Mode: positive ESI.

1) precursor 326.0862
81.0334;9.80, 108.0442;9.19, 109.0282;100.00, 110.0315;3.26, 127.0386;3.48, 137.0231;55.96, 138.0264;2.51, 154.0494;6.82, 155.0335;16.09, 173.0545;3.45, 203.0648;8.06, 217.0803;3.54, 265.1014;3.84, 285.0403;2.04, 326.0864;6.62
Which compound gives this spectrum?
Tentative composition C14H16NO8+. It comes off at 168 s.
Peak assignments: 81.0334: C5H5O+; 108.0442: C6H6NO+; 109.0282: C6H5O2+; 137.0231: C7H5O3+; 154.0494: C7H8NO3+; 155.0335: C7H7O4+; 326.0864: C14H16NO8+ precursor

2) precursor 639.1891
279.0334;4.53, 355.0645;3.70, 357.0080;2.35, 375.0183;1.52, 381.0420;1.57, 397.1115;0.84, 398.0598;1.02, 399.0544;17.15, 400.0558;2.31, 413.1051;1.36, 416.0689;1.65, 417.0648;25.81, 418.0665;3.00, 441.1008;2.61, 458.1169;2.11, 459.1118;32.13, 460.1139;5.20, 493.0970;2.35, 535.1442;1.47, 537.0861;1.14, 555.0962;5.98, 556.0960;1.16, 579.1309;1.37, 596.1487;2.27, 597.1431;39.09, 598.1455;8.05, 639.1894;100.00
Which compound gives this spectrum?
Not annotated. It comes off at 174 s.

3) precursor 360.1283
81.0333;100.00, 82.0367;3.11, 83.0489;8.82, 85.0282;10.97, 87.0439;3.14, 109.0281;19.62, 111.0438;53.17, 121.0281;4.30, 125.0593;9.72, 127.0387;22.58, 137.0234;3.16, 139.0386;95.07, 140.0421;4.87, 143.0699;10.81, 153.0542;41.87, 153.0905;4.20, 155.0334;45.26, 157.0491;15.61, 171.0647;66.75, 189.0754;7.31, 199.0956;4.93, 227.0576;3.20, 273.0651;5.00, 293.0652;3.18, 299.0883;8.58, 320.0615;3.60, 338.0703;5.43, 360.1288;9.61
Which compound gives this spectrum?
Ion C15H22NO9+, likely [M+NH4]+ of C15H18O9; structure open. It comes off at 180 s.
Peak assignments: 81.0333: C5H5O+; 83.0489: C5H7O+; 85.0282: C4H5O2+; 109.0281: C6H5O2+; 111.0438: C6H7O2+; 121.0281: C7H5O2+; 125.0593: C7H9O2+; 127.0387: C6H7O3+; 139.0386: C7H7O3+; 143.0699: C7H11O3+; 153.0542: C8H9O3+; 153.0905: C9H13O2+; 155.0334: C7H7O4+; 157.0491: C7H9O4+; 171.0647: C8H11O4+; 189.0754: C8H13O5+; 199.0956: C10H15O4+; 360.1288: C15H22NO9+ precursor

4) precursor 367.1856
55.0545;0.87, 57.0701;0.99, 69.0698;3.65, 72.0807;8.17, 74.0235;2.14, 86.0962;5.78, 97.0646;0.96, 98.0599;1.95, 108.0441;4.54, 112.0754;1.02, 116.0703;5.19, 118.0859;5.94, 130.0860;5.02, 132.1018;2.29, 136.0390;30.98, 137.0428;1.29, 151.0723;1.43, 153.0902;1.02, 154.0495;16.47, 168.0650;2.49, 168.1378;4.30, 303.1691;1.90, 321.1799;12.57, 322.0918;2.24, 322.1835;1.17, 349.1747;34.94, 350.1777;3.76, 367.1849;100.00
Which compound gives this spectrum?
Ion C18H27N2O6+, likely [M+H]+ of C18H26N2O6; structure open. It comes off at 183 s.
Peak assignments: 69.0698: C5H9+; 72.0807: C4H10N+; 74.0235: C2H4NO2+; 86.0962: C5H12N+; 98.0599: C5H8NO+; 108.0441: C6H6NO+; 116.0703: C5H10NO2+; 118.0859: C5H12NO2+; 130.0860: C6H12NO2+; 132.1018: C6H14NO2+; 136.0390: C7H6NO2+; 154.0495: C7H8NO3+; 168.0650: C8H10NO3+; 168.1378: C10H18NO+; 303.1691: C17H23N2O3+ (loss of CH2O2 + H2O); 321.1799: C17H25N2O4+ (loss of CH2O2); 349.1747: C18H25N2O5+ (loss of H2O); 367.1849: C18H27N2O6+ precursor

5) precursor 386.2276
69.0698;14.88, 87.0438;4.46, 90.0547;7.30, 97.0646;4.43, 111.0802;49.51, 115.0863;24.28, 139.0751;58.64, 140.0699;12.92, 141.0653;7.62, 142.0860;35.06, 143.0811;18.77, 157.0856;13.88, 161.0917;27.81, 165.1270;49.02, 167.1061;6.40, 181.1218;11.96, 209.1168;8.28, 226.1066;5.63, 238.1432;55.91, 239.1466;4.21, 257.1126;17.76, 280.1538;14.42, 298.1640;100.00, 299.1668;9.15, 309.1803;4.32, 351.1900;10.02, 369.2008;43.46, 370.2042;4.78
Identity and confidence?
Ion formula C18H32N3O6+; adduct and structure open. It comes off at 185 s.
Peak assignments: 69.0698: C5H9+; 87.0438: C4H7O2+; 90.0547: C3H8NO2+; 97.0646: C6H9O+; 111.0802: C7H11O+; 115.0863: C5H11N2O+; 139.0751: C8H11O2+; 140.0699: C7H10NO2+; 141.0653: C6H9N2O2+; 142.0860: C7H12NO2+; 143.0811: C6H11N2O2+; 157.0856: C8H13O3+; 161.0917: C6H13N2O3+; 165.1270: C11H17O+; 167.1061: C10H15O2+; 181.1218: C11H17O2+; 209.1168: C12H17O3+; 226.1066: C11H16NO4+; 238.1432: C13H20NO3+; 257.1126: C11H17N2O5+; 280.1538: C15H22NO4+; 298.1640: C15H24NO5+ (loss of C3H8N2O); 309.1803: C16H25N2O4+ (loss of C2H7NO2); 351.1900: C18H27N2O5+ (loss of H2O + NH3); 369.2008: C18H29N2O6+ (loss of NH3)

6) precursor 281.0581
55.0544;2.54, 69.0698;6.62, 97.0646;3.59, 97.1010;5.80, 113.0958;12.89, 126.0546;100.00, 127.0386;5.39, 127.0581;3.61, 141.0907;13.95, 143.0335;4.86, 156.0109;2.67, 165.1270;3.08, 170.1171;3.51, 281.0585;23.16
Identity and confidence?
Level 4: C12H12N2O4S | [M+H]+. It comes off at 194 s.
Peak assignments: 69.0698: C5H9+; 126.0546: C6H8NO2+; 127.0386: C6H7O3+; 143.0335: C6H7O4+; 281.0585: C12H13N2O4S+ precursor

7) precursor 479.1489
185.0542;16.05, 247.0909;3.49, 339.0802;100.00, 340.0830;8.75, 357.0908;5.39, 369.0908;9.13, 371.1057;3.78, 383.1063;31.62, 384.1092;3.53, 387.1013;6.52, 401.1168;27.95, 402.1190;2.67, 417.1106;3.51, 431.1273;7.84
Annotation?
No confident match or formula. It comes off at 198 s.

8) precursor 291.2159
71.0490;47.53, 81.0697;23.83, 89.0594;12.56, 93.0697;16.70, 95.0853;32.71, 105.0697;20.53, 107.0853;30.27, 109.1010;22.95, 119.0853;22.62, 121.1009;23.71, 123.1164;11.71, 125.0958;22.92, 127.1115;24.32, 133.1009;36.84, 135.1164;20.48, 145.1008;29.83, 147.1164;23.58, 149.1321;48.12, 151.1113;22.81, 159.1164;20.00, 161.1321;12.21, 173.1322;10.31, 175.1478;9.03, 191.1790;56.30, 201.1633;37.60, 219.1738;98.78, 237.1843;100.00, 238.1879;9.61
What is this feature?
Ion C15H31O5+, likely [M+H]+ of C15H30O5; structure open. It comes off at 202 s.
Peak assignments: 71.0490: C4H7O+; 81.0697: C6H9+; 89.0594: C4H9O2+; 93.0697: C7H9+; 95.0853: C7H11+; 105.0697: C8H9+; 107.0853: C8H11+; 109.1010: C8H13+; 119.0853: C9H11+; 121.1009: C9H13+; 123.1164: C9H15+; 125.0958: C8H13O+; 127.1115: C8H15O+; 133.1009: C10H13+; 135.1164: C10H15+; 145.1008: C11H13+; 147.1164: C11H15+; 149.1321: C11H17+; 151.1113: C10H15O+; 159.1164: C12H15+; 161.1321: C12H17+; 173.1322: C13H17+; 175.1478: C13H19+; 191.1790: C14H23+; 201.1633: C15H21+ (loss of H10O5); 219.1738: C15H23O+ (loss of H8O4); 237.1843: C15H25O2+ (loss of 3 H2O)

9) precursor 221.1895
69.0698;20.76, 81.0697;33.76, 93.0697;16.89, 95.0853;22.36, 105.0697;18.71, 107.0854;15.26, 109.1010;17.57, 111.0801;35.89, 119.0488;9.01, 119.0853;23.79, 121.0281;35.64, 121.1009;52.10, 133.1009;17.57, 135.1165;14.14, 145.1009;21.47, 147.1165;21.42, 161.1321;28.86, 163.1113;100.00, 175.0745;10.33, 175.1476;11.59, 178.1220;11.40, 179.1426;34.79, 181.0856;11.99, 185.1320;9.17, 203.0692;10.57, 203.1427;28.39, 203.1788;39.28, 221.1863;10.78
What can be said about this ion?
Ion formula C15H25O+; adduct and structure open. It comes off at 206 s.
Peak assignments: 69.0698: C5H9+; 81.0697: C6H9+; 93.0697: C7H9+; 95.0853: C7H11+; 105.0697: C8H9+; 107.0854: C8H11+; 109.1010: C8H13+; 111.0801: C7H11O+; 119.0853: C9H11+; 121.1009: C9H13+; 133.1009: C10H13+ (loss of C5H12O); 135.1165: C10H15+ (loss of C5H10O); 147.1165: C11H15+ (loss of C4H10O); 161.1321: C12H17+ (loss of C3H8O); 163.1113: C11H15O+ (loss of C4H10); 175.1476: C13H19+ (loss of C2H6O); 179.1426: C12H19O+ (loss of C3H6); 203.1788: C15H23+ (loss of H2O)

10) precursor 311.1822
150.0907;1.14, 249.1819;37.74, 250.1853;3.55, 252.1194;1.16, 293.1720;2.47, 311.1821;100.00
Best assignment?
Ion C15H28NaO5+, likely [M+Na]+ of C15H28O5; structure open. It comes off at 210 s.
Peak assignments: 249.1819: C14H26NaO2+ (loss of CH2O3); 293.1720: C15H26NaO4+ (loss of H2O); 311.1821: C15H28NaO5+ precursor
Structure candidates for C15H28O5 [M+Na]+, most likely first: 3-hydroxypentadecanedioic acid, O=C(O)CCCCCCCCCCCC(O)CC(=O)O: 18%; none of these: 82%

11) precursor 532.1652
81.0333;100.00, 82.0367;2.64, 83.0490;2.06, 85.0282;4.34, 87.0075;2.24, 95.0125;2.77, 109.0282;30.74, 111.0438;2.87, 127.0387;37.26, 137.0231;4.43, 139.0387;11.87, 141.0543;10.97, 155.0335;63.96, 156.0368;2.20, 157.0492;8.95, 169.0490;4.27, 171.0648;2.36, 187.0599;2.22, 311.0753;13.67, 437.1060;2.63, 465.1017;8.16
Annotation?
Ion C22H30NO14+, likely [M+NH4]+ of C22H26O14; structure open. It comes off at 211 s.
Peak assignments: 81.0333: C5H5O+; 85.0282: C4H5O2+; 109.0282: C6H5O2+; 127.0387: C6H7O3+; 137.0231: C7H5O3+; 139.0387: C7H7O3+; 141.0543: C7H9O3+; 155.0335: C7H7O4+; 157.0492: C7H9O4+; 169.0490: C8H9O4+; 311.0753: C14H15O8+; 465.1017: C21H21O12+ (loss of CH9NO2)

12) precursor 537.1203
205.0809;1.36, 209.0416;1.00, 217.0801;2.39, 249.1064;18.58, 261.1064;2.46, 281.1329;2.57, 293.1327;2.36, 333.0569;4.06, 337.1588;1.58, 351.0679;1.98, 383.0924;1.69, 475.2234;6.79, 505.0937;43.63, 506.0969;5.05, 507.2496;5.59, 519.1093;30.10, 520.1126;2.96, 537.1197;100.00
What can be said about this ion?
Ion C22H26NaO14+, likely [M+Na]+ of C22H26O14; structure open. It comes off at 212 s.
Peak assignments: 333.0569: C14H14NaO8+; 351.0679: C14H16NaO9+; 505.0937: C21H22NaO13+ (loss of CH4O); 519.1093: C22H24NaO13+ (loss of H2O); 537.1197: C22H26NaO14+ precursor

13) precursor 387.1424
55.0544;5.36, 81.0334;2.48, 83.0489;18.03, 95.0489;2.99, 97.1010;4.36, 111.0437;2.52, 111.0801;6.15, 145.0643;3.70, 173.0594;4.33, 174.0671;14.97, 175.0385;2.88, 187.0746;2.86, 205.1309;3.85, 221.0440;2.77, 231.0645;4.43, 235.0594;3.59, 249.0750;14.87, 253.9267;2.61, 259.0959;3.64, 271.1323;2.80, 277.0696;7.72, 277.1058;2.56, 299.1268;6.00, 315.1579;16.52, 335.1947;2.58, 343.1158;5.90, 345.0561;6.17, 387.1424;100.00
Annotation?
Ion C21H23O7+, likely [M+H]+ of C21H22O7; structure open. It comes off at 214 s.
Peak assignments: 55.0544: C4H7+; 81.0334: C5H5O+; 83.0489: C5H7O+; 95.0489: C6H7O+; 97.1010: C7H13+; 111.0437: C6H7O2+; 111.0801: C7H11O+; 145.0643: C10H9O+; 173.0594: C11H9O2+; 174.0671: C11H10O2+•; 175.0385: C10H7O3+; 187.0746: C12H11O2+; 221.0440: C11H9O5+; 231.0645: C13H11O4+; 235.0594: C12H11O5+; 249.0750: C13H13O5+; 259.0959: C15H15O4+; 271.1323: C17H19O3+; 277.0696: C14H13O6+; 277.1058: C15H17O5+; 299.1268: C18H19O4+ (loss of C3H4O3); 315.1579: C19H23O4+ (loss of C2O3); 343.1158: C19H19O6+ (loss of C2H4O); 387.1424: C21H23O7+ precursor

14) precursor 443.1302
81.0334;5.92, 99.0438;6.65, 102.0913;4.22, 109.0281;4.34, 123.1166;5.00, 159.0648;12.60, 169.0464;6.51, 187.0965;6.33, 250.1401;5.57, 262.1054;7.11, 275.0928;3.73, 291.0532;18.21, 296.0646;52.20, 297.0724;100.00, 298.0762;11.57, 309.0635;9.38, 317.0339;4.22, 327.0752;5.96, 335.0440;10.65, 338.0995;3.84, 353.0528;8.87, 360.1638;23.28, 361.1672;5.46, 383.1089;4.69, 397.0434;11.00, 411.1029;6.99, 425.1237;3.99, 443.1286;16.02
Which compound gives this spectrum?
Ion formula C21H24NaO9+; adduct and structure open. It comes off at 215 s.
Peak assignments: 81.0334: C5H5O+; 99.0438: C5H7O2+; 109.0281: C6H5O2+; 123.1166: C9H15+; 159.0648: C7H11O4+; 169.0464: C6H10NaO4+; 187.0965: C9H15O4+; 296.0646: C15H13NaO5+•; 297.0724: C15H14NaO5+; 383.1089: C19H20NaO7+ (loss of C2H4O2); 411.1029: C20H20NaO8+ (loss of CH4O); 443.1286: C21H24NaO9+ precursor

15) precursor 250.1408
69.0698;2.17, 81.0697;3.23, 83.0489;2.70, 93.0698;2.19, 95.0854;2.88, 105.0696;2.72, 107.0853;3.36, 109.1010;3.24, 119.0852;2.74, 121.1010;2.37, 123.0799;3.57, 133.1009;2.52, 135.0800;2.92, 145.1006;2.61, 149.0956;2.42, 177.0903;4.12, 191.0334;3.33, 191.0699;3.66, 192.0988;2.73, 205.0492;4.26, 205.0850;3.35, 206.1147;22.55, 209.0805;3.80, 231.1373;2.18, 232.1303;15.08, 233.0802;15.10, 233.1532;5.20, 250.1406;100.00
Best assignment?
Ion formula C12H21NNaO3+; adduct and structure open. This ion alone may not settle the call. It comes off at 215 s.
Peak assignments: 69.0698: C5H9+; 81.0697: C6H9+; 83.0489: C5H7O+; 93.0698: C7H9+; 95.0854: C7H11+; 105.0696: C8H9+; 107.0853: C8H11+; 109.1010: C8H13+; 119.0852: C9H11+; 121.1010: C9H13+; 123.0799: C8H11O+; 133.1009: C10H13+; 135.0800: C9H11O+; 145.1006: C11H13+; 149.0956: C10H13O+; 177.0903: C11H13O2+ (loss of CH8NNaO); 192.0988: C9H15NNaO2+ (loss of C3H6O); 206.1147: C10H17NNaO2+ (loss of C2H4O); 232.1303: C12H19NNaO2+ (loss of H2O); 250.1406: C12H21NNaO3+ precursor

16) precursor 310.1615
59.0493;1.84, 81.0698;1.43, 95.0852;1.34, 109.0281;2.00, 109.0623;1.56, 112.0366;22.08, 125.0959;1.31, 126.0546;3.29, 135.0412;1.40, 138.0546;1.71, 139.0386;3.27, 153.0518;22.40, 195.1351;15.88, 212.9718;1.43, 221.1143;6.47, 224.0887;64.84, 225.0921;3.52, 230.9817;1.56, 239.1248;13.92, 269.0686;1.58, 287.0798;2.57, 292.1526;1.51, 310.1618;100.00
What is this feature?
Ion C14H25NNaO5+, likely [M+Na]+ of C14H25NO5; structure open. Class: Carboxylic acids and derivatives. It comes off at 217 s.
Peak assignments: 112.0366: C3H7NNaO2+; 126.0546: C6H8NO2+; 139.0386: C7H7O3+; 153.0518: C6H10NaO3+; 195.1351: C10H20NaO2+; 221.1143: C11H18NaO3+ (loss of C3H7NO2); 224.0887: C9H15NNaO4+ (loss of C5H10O); 239.1248: C11H20NaO4+ (loss of C3H5NO); 310.1618: C14H25NNaO5+ precursor

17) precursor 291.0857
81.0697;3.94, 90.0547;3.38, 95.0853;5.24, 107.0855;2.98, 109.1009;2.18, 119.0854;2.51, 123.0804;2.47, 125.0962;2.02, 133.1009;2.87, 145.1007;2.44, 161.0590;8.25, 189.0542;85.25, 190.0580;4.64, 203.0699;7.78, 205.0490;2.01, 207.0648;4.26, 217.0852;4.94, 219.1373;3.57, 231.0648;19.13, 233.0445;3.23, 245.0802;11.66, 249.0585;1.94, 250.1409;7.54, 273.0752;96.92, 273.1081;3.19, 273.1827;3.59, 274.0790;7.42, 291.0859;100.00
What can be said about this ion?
Ion C15H15O6+, likely [M+H]+ of C15H14O6; structure open. It comes off at 217 s.
Peak assignments: 81.0697: C6H9+; 95.0853: C7H11+; 161.0590: C10H9O2+; 189.0542: C11H9O3+; 203.0699: C12H11O3+ (loss of C3H4O3); 207.0648: C11H11O4+ (loss of C4H4O2); 217.0852: C13H13O3+ (loss of C2H2O3); 231.0648: C13H11O4+ (loss of C2H4O2); 245.0802: C14H13O4+ (loss of CH2O2); 273.0752: C15H13O5+ (loss of H2O); 291.0859: C15H15O6+ precursor

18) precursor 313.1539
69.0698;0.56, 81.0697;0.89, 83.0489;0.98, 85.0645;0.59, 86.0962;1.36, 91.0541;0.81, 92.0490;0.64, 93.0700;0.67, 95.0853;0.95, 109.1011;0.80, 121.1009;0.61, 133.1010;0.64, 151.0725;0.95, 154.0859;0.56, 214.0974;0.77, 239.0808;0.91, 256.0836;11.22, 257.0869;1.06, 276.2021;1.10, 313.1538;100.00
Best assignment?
Ion C18H21N2O3+, likely [M+H]+ of C18H20N2O3; structure open. Class: Benzimidazoles. It comes off at 221 s.
Peak assignments: 69.0698: C5H9+; 81.0697: C6H9+; 83.0489: C5H7O+; 85.0645: C5H9O+; 86.0962: C5H12N+; 91.0541: C7H7+; 92.0490: C6H6N+; 93.0700: C7H9+; 95.0853: C7H11+; 109.1011: C8H13+; 121.1009: C9H13+; 133.1010: C10H13+; 154.0859: C8H12NO2+; 239.0808: C14H11N2O2+ (loss of C4H10O); 256.0836: C14H12N2O3+•; 313.1538: C18H21N2O3+ precursor
Structure candidates for C18H20N2O3 [M+H]+, most likely first: AR-42, CC(C)C(C(=O)Nc1ccc(C(=O)NO)cc1)c1ccccc1: 34%; none of these: 66%

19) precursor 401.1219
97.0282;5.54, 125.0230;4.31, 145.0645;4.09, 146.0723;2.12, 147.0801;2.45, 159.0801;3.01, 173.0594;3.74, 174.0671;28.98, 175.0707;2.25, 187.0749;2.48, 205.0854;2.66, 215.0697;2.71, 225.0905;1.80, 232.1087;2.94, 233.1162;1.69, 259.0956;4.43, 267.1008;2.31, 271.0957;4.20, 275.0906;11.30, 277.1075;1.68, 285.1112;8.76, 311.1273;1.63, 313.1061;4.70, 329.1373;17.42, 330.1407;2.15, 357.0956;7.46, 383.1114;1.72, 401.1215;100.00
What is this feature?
Ion C21H21O8+, likely [M+H]+ of C21H20O8; structure open. It comes off at 223 s.
Peak assignments: 97.0282: C5H5O2+; 125.0230: C6H5O3+; 145.0645: C10H9O+; 147.0801: C10H11O+; 159.0801: C11H11O+; 173.0594: C11H9O2+; 174.0671: C11H10O2+•; 187.0749: C12H11O2+; 205.0854: C12H13O3+; 215.0697: C13H11O3+; 225.0905: C15H13O2+; 232.1087: C14H16O3+•; 233.1162: C14H17O3+; 259.0956: C15H15O4+; 267.1008: C17H15O3+; 271.0957: C16H15O4+; 275.0906: C15H15O5+; 285.1112: C17H17O4+; 311.1273: C19H19O4+ (loss of C2H2O4); 313.1061: C18H17O5+ (loss of C3H4O3); 329.1373: C19H21O5+ (loss of C2O3); 357.0956: C19H17O7+ (loss of C2H4O); 383.1114: C21H19O7+ (loss of H2O); 401.1215: C21H21O8+ precursor

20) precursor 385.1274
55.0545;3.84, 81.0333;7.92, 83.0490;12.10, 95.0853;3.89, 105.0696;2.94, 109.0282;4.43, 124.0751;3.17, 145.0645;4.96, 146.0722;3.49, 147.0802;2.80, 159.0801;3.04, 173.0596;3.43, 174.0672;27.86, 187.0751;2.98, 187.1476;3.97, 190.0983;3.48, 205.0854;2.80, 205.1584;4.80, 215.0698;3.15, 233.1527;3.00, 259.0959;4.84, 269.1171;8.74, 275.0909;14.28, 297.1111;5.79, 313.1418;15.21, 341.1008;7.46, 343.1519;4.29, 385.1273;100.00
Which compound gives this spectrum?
Ion formula C21H21O7+; adduct and structure open. It comes off at 226 s.
Peak assignments: 55.0545: C4H7+; 81.0333: C5H5O+; 83.0490: C5H7O+; 95.0853: C7H11+; 105.0696: C8H9+; 109.0282: C6H5O2+; 145.0645: C10H9O+; 146.0722: C10H10O+•; 147.0802: C10H11O+; 159.0801: C11H11O+; 173.0596: C11H9O2+; 174.0672: C11H10O2+•; 187.0751: C12H11O2+; 190.0983: C12H14O2+•; 205.0854: C12H13O3+; 215.0698: C13H11O3+; 259.0959: C15H15O4+; 269.1171: C17H17O3+; 275.0909: C15H15O5+; 297.1111: C18H17O4+ (loss of C3H4O3); 313.1418: C19H21O4+ (loss of C2O3); 341.1008: C19H17O6+ (loss of C2H4O); 385.1273: C21H21O7+ precursor

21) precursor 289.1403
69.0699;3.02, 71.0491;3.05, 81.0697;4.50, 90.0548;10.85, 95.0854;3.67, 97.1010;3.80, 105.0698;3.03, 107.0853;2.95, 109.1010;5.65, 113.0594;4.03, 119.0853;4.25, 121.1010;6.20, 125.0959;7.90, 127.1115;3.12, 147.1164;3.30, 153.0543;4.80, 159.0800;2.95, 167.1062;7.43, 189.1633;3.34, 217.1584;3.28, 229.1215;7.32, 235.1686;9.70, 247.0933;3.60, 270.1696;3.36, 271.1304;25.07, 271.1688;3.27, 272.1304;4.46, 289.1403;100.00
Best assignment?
Ion C15H22NaO4+, likely [M+Na]+ of C15H22O4; structure open. It comes off at 227 s.
Peak assignments: 69.0699: C5H9+; 71.0491: C4H7O+; 81.0697: C6H9+; 95.0854: C7H11+; 97.1010: C7H13+; 105.0698: C8H9+; 107.0853: C8H11+; 109.1010: C8H13+; 113.0594: C6H9O2+; 119.0853: C9H11+; 121.1010: C9H13+; 125.0959: C8H13O+; 127.1115: C8H15O+; 147.1164: C11H15+; 153.0543: C8H9O3+; 159.0800: C11H11O+; 167.1062: C10H15O2+; 229.1215: C15H17O2+ (loss of H5NaO2); 247.0933: C12H16NaO4+ (loss of C3H6); 271.1304: C15H20NaO3+ (loss of H2O); 289.1403: C15H22NaO4+ precursor

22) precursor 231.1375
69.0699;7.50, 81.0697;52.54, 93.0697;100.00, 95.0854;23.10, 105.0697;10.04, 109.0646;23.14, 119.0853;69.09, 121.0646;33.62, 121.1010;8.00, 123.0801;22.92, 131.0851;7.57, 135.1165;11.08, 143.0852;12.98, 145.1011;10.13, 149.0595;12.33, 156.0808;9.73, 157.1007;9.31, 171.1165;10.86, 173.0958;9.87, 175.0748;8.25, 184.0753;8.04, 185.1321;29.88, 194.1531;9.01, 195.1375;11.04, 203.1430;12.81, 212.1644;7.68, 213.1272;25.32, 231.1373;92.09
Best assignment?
Ion formula C15H19O2+; adduct and structure open. It comes off at 227 s.
Peak assignments: 69.0699: C5H9+; 81.0697: C6H9+; 93.0697: C7H9+; 95.0854: C7H11+; 105.0697: C8H9+; 109.0646: C7H9O+; 119.0853: C9H11+; 121.0646: C8H9O+; 121.1010: C9H13+; 123.0801: C8H11O+; 131.0851: C10H11+; 135.1165: C10H15+ (loss of C5H4O2); 143.0852: C11H11+ (loss of C4H8O2); 145.1011: C11H13+ (loss of C4H6O2); 149.0595: C9H9O2+ (loss of C6H10); 157.1007: C12H13+ (loss of C3H6O2); 171.1165: C13H15+ (loss of C2H4O2); 173.0958: C12H13O+ (loss of C3H6O); 175.0748: C11H11O2+ (loss of C4H8); 185.1321: C14H17+ (loss of CH2O2); 203.1430: C14H19O+ (loss of CO); 213.1272: C15H17O+ (loss of H2O); 231.1373: C15H19O2+ precursor

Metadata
Study organism: Alternaria
Instrument: Q Exactive
Preparation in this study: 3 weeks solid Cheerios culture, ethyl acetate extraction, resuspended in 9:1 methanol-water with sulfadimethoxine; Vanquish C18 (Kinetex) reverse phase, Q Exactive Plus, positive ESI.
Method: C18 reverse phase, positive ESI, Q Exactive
Extract: ethyl acetate
Title: Chemical and Genetic Fungal Diversity
Tags: LCMS, ALTERNARIA
